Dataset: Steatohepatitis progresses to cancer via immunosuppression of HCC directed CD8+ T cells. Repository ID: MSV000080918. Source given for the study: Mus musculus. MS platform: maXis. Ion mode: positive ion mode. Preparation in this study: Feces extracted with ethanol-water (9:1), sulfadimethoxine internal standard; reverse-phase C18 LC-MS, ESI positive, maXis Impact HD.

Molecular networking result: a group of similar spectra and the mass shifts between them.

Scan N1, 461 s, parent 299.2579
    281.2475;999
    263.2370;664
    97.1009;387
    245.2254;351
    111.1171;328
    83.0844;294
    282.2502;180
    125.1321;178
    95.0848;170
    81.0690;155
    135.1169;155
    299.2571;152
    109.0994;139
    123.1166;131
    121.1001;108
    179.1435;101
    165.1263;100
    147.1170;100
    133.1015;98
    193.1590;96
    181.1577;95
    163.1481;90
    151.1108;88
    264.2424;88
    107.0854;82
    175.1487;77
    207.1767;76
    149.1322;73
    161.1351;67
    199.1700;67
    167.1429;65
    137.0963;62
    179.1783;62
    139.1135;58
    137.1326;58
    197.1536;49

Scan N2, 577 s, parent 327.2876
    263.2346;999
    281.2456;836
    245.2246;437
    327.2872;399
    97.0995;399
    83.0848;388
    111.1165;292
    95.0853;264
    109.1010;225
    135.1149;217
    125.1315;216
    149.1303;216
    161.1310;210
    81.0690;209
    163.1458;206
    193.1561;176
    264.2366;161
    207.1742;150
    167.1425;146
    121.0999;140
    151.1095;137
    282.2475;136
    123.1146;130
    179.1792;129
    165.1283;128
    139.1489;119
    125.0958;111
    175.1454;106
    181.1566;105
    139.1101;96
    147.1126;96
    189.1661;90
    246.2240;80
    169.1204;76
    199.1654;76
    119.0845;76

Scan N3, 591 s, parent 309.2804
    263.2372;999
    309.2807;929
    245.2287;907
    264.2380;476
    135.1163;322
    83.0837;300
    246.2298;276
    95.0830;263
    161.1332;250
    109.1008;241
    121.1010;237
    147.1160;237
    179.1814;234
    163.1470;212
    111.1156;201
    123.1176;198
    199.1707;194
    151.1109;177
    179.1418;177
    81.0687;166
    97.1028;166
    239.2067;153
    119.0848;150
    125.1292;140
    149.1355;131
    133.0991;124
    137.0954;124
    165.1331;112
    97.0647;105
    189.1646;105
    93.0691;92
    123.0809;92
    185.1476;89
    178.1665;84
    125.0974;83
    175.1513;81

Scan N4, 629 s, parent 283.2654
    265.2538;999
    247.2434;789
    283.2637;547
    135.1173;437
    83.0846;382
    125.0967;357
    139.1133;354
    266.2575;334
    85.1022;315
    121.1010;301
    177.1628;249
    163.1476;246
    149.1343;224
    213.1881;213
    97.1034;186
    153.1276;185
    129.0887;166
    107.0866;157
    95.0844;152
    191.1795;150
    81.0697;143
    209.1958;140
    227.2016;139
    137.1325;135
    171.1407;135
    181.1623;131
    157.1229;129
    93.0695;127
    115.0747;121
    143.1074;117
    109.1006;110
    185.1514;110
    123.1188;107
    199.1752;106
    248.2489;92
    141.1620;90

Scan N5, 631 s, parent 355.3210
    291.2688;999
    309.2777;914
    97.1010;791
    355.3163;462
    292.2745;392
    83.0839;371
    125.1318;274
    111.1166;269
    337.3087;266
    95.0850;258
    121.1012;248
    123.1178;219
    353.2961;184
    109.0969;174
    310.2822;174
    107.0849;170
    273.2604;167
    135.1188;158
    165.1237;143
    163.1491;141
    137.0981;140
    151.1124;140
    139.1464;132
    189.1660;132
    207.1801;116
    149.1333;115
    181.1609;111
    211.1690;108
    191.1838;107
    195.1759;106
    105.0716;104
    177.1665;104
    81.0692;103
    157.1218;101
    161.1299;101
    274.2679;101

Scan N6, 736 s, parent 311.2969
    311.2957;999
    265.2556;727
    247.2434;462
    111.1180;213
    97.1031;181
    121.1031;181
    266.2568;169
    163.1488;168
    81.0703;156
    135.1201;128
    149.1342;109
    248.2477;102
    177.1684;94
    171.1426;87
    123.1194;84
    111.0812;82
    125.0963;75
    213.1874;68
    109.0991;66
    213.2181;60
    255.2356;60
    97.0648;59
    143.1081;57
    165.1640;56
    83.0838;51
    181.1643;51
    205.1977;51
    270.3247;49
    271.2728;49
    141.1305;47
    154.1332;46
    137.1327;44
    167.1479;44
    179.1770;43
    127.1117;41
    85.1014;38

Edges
N5 vs N3: delta m/z 46.0406, +C2H6O
N6 vs N3: delta m/z 2.0165, +H2
N5 vs N2: delta m/z 28.0334, +C2H4
N6 vs N4: delta m/z 28.0315, +C2H4
N2 vs N1: delta m/z 28.0297, +C2H4

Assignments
N3: Likely formula C20H36O2 ([M+H]+, ion C20H37O2+). Likely class: Fatty Acyls.
N5: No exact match. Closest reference: FA 18:1 ethyl ester ([M+H]+ 311.2945), shifted by +44.0262 (+C2H4O). (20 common, 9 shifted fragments) Formula C22H42O3, [M+H]+. The link is tentative.
N6: Fragments: 265.2556 C18H33O+, 247.2434 C18H31+. Likely formula C20H38O2 ([M+H]+, ion C20H39O2+). Likely class: Fatty Acyls.
N2: Level 3: related to FA 18:1 ethyl ester, with +O (+15.9949 Da). (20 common, 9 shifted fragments) So [M+H]+ of C20H38O3. The formula is firmer than the structure.
N4: Ion formula C18H35O2+; adduct and structure open.
N1: Fragments: 281.2475 C18H33O2+, 263.2370 C18H31O+, 97.1009 C7H13+. Ion formula C18H35O3+; adduct and structure open.
